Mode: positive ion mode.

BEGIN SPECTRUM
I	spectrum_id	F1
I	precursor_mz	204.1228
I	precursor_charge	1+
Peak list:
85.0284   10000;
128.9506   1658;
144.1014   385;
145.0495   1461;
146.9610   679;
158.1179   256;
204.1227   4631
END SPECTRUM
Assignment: Ion formula C9H18NO4+; adduct and structure open. Retention time: 20 s.
Fragment ions: 204.1227 C9H18NO4+ precursor; 145.0495 C6H9O4+ (C3H9N lost); 85.0284 C4H5O2+

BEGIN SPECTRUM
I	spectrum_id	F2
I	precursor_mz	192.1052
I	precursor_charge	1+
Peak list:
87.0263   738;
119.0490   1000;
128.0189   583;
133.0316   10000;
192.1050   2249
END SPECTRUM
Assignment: Ion formula C8H18NO2S+; adduct and structure open. Retention time: 23 s.
Ranked candidates for C8H18NO2S [M]+: [(1S)-1-carboxy-3-methylsulfanylpropyl]-trimethylazanium, CSCCC(C(=O)O)[N+](C)(C)C, p=0.30; none of these, p=0.70
Fragment ions: 192.1050 C8H18NO2S+ precursor; 133.0316 C5H9O2S+ (C3H9N lost); 87.0263 C4H7S+

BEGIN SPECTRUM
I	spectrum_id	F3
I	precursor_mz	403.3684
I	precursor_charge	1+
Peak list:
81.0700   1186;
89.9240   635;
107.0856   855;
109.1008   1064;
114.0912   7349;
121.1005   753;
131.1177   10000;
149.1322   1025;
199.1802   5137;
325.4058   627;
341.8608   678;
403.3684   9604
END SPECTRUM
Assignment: C26H47N2O+; most likely C26H46N2O as [M+H]+. No structure assigned. Class: Prenol lipids. Retention time: 266 s.
Ranked candidates for C26H46N2O [M+H]+: CC(=O)NCCCCN(CC=C(C)C)CC=C(C)CCC=C(C)CCC=C(C)C (in silico), p=0.16; none of these, p=0.84
Fragment ions: 403.3684 C26H47N2O+ precursor; 199.1802 C11H23N2O+; 149.1322 C11H17+; 131.1177 C6H15N2O+; 121.1005 C9H13+; 114.0912 C6H12NO+; 109.1008 C8H13+; 107.0856 C8H11+; 81.0700 C6H9+

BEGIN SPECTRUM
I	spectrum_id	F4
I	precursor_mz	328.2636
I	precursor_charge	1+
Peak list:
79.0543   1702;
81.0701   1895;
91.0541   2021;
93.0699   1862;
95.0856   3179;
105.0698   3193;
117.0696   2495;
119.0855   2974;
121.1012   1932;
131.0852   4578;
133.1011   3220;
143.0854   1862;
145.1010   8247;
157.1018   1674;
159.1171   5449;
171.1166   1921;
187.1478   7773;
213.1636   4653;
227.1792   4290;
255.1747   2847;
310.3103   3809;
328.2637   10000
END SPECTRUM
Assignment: Ion formula C22H34NO+; adduct and structure open. Retention time: 310 s.
Fragment ions: 328.2637 C22H34NO+ precursor; 255.1747 C18H23O+ (C4H11N lost); 227.1792 C17H23+; 213.1636 C16H21+; 187.1478 C14H19+; 171.1166 C13H15+; 159.1171 C12H15+; 157.1018 C12H13+; 145.1010 C11H13+; 143.0854 C11H11+; 133.1011 C10H13+; 131.0852 C10H11+; 121.1012 C9H13+; 119.0855 C9H11+; 117.0696 C9H9+; 105.0698 C8H9+; 95.0856 C7H11+; 93.0699 C7H9+; 91.0541 C7H7+; 81.0701 C6H9+; 79.0543 C6H7+

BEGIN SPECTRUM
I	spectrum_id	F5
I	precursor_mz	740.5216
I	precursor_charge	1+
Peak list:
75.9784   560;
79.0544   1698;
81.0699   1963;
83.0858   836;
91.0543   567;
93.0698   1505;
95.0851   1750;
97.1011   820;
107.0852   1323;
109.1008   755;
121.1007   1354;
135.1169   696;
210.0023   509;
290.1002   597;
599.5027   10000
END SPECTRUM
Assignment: Fragments are those of a phosphatidylethanolamine. Mass fits PE 36:4, C41H74NO8P, as [M+H]+. Retention time: 417 s.
Fragment ions: 599.5027 C39H67O4+; 290.1002 C8H21NO8P+; 135.1169 C10H15+; 121.1007 C9H13+; 109.1008 C8H13+; 107.0852 C8H11+; 97.1011 C7H13+; 95.0851 C7H11+; 93.0698 C7H9+; 91.0543 C7H7+; 83.0858 C6H11+; 81.0699 C6H9+; 79.0544 C6H7+

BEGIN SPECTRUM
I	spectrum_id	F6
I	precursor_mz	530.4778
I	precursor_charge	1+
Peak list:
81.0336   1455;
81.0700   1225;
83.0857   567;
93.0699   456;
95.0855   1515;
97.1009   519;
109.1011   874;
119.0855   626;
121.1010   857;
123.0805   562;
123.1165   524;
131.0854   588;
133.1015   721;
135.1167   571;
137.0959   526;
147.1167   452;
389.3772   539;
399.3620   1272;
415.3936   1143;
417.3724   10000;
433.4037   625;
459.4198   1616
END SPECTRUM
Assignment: C31H64NO5+; most likely C31H60O5 as [M+NH4]+. No structure assigned. Retention time: 485 s.
Fragment ions: 459.4198 C31H55O2+ (H9NO3 lost); 433.4037 C29H53O2+ (C2H11NO3 lost); 417.3724 C28H49O2+; 415.3936 C29H51O+; 399.3620 C28H47O+; 147.1167 C11H15+; 137.0959 C9H13O+; 135.1167 C10H15+; 133.1015 C10H13+; 131.0854 C10H11+; 123.1165 C9H15+; 123.0805 C8H11O+; 121.1010 C9H13+; 119.0855 C9H11+; 109.1011 C8H13+; 97.1009 C7H13+; 95.0855 C7H11+; 93.0699 C7H9+; 83.0857 C6H11+; 81.0700 C6H9+; 81.0336 C5H5O+

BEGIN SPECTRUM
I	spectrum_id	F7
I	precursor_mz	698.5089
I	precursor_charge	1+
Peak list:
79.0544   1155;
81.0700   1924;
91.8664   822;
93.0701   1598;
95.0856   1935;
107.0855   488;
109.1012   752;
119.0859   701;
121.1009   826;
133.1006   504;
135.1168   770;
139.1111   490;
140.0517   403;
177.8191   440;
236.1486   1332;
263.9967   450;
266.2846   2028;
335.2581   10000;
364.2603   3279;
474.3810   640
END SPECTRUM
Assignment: C39H73NO7P+; most likely C39H72NO7P as [M+H]+. No structure assigned. Retention time: 510 s.
Fragment ions: 364.2603 C18H39NO4P+; 335.2581 C21H35O3+; 266.2846 C18H36N+; 139.1111 C9H15O+; 135.1168 C10H15+; 133.1006 C10H13+; 121.1009 C9H13+; 119.0859 C9H11+; 109.1012 C8H13+; 107.0855 C8H11+; 95.0856 C7H11+; 93.0701 C7H9+; 81.0700 C6H9+; 79.0544 C6H7+

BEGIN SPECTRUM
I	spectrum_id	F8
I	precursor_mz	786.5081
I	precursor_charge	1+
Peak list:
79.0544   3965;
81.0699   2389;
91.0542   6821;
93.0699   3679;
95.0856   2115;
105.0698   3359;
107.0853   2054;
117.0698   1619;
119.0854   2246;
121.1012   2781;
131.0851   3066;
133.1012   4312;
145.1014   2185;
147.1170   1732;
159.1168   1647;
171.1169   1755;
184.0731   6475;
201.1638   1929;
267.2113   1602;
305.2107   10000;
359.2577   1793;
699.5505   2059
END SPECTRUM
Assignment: Formula only (level 4): ion C45H73NO8P+; adduct uncertain. Retention time: 511 s.
Fragment ions: 359.2577 C23H35O3+; 305.2107 C19H29O3+; 267.2113 C20H27+; 201.1638 C15H21+; 184.0731 C5H15NO4P+; 171.1169 C13H15+; 159.1168 C12H15+; 147.1170 C11H15+; 145.1014 C11H13+; 133.1012 C10H13+; 131.0851 C10H11+; 121.1012 C9H13+; 119.0854 C9H11+; 117.0698 C9H9+; 107.0853 C8H11+; 105.0698 C8H9+; 95.0856 C7H11+; 93.0699 C7H9+; 91.0542 C7H7+; 81.0699 C6H9+; 79.0544 C6H7+

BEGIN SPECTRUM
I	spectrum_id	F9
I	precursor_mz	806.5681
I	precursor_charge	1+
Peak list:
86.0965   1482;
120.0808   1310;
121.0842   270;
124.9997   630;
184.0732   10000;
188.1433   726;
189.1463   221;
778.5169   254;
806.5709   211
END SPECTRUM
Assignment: [M+H]+ of PC 38:6, C46H80NO8P (rule-based lipid annotation). Retention time: 516 s.
Fragment ions: 806.5709 C46H81NO8P+ precursor; 188.1433 C13H18N+; 184.0732 C5H15NO4P+; 124.9997 C2H6O4P+; 120.0808 C8H10N+; 86.0965 C5H12N+

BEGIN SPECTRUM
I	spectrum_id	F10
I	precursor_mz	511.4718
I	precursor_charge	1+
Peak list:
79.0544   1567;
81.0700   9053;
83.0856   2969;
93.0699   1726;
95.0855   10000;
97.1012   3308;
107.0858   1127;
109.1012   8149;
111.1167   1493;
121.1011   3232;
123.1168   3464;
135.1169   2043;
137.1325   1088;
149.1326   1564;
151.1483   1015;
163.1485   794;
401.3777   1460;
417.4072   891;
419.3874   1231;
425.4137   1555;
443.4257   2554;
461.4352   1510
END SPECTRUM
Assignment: Ion formula C32H63O4+; adduct and structure open. Retention time: 522 s.
Fragment ions: 461.4352 C31H57O2+ (CH6O2 lost); 443.4257 C31H55O+ (CH8O3 lost); 425.4137 C31H53+ (CH10O4 lost); 417.4072 C29H53O+ (C3H10O3 lost); 163.1485 C12H19+; 151.1483 C11H19+; 149.1326 C11H17+; 137.1325 C10H17+; 135.1169 C10H15+; 123.1168 C9H15+; 121.1011 C9H13+; 111.1167 C8H15+; 109.1012 C8H13+; 107.0858 C8H11+; 97.1012 C7H13+; 95.0855 C7H11+; 93.0699 C7H9+; 83.0856 C6H11+; 81.0700 C6H9+; 79.0544 C6H7+

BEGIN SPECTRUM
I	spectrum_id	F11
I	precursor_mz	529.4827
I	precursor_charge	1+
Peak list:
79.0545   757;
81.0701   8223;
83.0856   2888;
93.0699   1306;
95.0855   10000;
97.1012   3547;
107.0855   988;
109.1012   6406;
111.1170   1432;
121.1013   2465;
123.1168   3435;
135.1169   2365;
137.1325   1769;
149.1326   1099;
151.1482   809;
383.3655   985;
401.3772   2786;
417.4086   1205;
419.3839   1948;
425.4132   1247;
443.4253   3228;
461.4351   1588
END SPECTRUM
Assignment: C32H65O5+; most likely C32H64O5 as [M+H]+. No structure assigned. Retention time: 525 s.
Fragment ions: 461.4351 C31H57O2+ (CH8O3 lost); 443.4253 C31H55O+ (CH10O4 lost); 425.4132 C31H53+; 417.4086 C29H53O+; 151.1482 C11H19+; 149.1326 C11H17+; 137.1325 C10H17+; 135.1169 C10H15+; 123.1168 C9H15+; 121.1013 C9H13+; 111.1170 C8H15+; 109.1012 C8H13+; 107.0855 C8H11+; 97.1012 C7H13+; 95.0855 C7H11+; 93.0699 C7H9+; 83.0856 C6H11+; 81.0701 C6H9+; 79.0545 C6H7+

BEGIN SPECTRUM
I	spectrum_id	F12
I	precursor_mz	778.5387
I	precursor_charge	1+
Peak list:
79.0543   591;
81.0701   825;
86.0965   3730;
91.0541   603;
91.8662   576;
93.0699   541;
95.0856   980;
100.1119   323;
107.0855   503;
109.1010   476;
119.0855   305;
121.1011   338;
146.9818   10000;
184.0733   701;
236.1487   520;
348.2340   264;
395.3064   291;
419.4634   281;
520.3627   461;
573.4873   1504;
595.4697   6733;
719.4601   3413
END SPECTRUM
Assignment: C42H78NNaO8P+; most likely C42H78NO8P as [M+Na]+. No structure assigned. Retention time: 537 s.
Fragment ions: 719.4601 C39H69NaO8P+ (C3H9N lost); 236.1487 C10H22NO5+; 146.9818 C2H5NaO4P+; 109.1010 C8H13+; 107.0855 C8H11+; 95.0856 C7H11+; 93.0699 C7H9+; 91.0541 C7H7+; 86.0965 C5H12N+; 81.0701 C6H9+; 79.0543 C6H7+

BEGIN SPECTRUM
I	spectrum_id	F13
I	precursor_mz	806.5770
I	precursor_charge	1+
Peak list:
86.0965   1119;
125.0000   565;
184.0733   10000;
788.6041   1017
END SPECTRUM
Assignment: Not annotated. Retention time: 537 s.

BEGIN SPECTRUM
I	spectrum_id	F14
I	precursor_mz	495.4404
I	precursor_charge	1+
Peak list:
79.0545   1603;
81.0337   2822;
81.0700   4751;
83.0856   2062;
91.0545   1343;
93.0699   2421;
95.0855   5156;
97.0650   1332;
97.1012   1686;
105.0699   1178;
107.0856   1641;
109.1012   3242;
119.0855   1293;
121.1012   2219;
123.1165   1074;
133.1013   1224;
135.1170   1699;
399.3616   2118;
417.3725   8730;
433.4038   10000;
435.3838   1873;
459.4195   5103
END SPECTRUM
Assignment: Ion formula C31H59O4+; adduct and structure open. Retention time: 541 s.
Fragment ions: 459.4195 C31H55O2+ (2 H2O lost); 435.3838 C28H51O3+ (C3H8O lost); 433.4038 C29H53O2+ (C2H6O2 lost); 417.3725 C28H49O2+ (C3H10O2 lost); 399.3616 C28H47O+ (C3H12O3 lost); 135.1170 C10H15+; 133.1013 C10H13+; 123.1165 C9H15+; 121.1012 C9H13+; 119.0855 C9H11+; 109.1012 C8H13+; 107.0856 C8H11+; 105.0699 C8H9+; 97.1012 C7H13+; 97.0650 C6H9O+; 95.0855 C7H11+; 93.0699 C7H9+; 91.0545 C7H7+; 83.0856 C6H11+; 81.0700 C6H9+; 81.0337 C5H5O+; 79.0545 C6H7+

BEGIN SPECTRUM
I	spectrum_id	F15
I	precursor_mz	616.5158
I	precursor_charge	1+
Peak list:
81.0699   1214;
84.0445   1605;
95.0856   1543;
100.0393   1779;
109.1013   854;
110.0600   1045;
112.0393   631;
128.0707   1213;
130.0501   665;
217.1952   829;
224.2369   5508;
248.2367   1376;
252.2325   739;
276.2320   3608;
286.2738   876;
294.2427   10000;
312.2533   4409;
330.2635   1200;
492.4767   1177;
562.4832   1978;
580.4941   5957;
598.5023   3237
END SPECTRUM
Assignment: C35H70NO7+; most likely C35H69NO7 as [M+H]+. No structure assigned. Retention time: 559 s.
Fragment ions: 598.5023 C35H68NO6+ (H2O lost); 580.4941 C35H66NO5+ (2 H2O lost); 562.4832 C35H64NO4+ (3 H2O lost); 492.4767 C32H62NO2+; 330.2635 C18H36NO4+; 312.2533 C18H34NO3+; 294.2427 C18H32NO2+; 286.2738 C17H36NO2+; 276.2320 C18H30NO+; 252.2325 C16H30NO+; 248.2367 C17H30N+; 224.2369 C15H30N+; 217.1952 C16H25+; 130.0501 C5H8NO3+; 128.0707 C6H10NO2+; 112.0393 C5H6NO2+; 110.0600 C6H8NO+; 109.1013 C8H13+; 100.0393 C4H6NO2+; 95.0856 C7H11+; 84.0445 C4H6NO+; 81.0699 C6H9+

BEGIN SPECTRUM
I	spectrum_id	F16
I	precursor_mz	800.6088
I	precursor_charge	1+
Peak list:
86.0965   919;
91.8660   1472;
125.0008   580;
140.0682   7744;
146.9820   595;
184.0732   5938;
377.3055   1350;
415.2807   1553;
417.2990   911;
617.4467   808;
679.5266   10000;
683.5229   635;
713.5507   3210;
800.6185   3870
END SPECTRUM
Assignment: Unassigned. Retention time: 585 s.

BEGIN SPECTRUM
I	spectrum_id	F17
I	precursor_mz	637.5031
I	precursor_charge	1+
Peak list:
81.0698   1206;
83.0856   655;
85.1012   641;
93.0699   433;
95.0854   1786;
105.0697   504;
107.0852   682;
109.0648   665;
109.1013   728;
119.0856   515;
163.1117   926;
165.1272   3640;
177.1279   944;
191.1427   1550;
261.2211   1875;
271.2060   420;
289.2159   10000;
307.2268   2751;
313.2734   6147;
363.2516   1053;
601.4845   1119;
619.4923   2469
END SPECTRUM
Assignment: Ion formula probably C38H69O7+. Retention time: 619 s.
Fragment ions: 619.4923 C38H67O6+ (H2O lost); 601.4845 C38H65O5+ (2 H2O lost); 363.2516 C22H35O4+; 313.2734 C19H37O3+; 307.2268 C19H31O3+; 289.2159 C19H29O2+; 271.2060 C19H27O+; 261.2211 C18H29O+; 191.1427 C13H19O+; 177.1279 C12H17O+; 165.1272 C11H17O+; 163.1117 C11H15O+; 119.0856 C9H11+; 109.1013 C8H13+; 109.0648 C7H9O+; 107.0852 C8H11+; 105.0697 C8H9+; 95.0854 C7H11+; 93.0699 C7H9+; 85.1012 C6H13+; 83.0856 C6H11+; 81.0698 C6H9+

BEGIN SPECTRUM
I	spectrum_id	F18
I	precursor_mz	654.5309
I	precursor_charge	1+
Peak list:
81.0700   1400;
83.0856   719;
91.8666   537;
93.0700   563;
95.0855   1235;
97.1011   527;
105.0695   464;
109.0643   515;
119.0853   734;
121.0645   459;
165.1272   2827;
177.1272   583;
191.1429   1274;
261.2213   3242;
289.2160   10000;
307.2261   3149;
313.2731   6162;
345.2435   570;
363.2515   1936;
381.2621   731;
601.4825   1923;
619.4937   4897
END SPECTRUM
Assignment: C38H72NO7+; most likely C38H68O7 as [M+NH4]+. No structure assigned. Retention time: 619 s.
Fragment ions: 619.4937 C38H67O6+ (H2O + NH3 lost); 601.4825 C38H65O5+ (2 H2O + NH3 lost); 381.2621 C22H37O5+; 345.2435 C22H33O3+; 313.2731 C19H37O3+; 307.2261 C19H31O3+; 289.2160 C19H29O2+; 261.2213 C18H29O+; 191.1429 C13H19O+; 177.1272 C12H17O+; 165.1272 C11H17O+; 121.0645 C8H9O+; 119.0853 C9H11+; 109.0643 C7H9O+; 105.0695 C8H9+; 97.1011 C7H13+; 95.0855 C7H11+; 93.0700 C7H9+; 83.0856 C6H11+; 81.0700 C6H9+

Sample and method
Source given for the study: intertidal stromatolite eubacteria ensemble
Acquired on: Q Exactive
Preparation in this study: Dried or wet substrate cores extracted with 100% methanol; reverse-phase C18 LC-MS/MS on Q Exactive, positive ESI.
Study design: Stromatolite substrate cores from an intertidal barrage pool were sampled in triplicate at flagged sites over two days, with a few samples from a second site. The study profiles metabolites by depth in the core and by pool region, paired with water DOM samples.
Setting: Middle of pool
Extract: methanol (100%)
Material: stromatolite substrate core
Core depth: middle
Time: day 1
Method: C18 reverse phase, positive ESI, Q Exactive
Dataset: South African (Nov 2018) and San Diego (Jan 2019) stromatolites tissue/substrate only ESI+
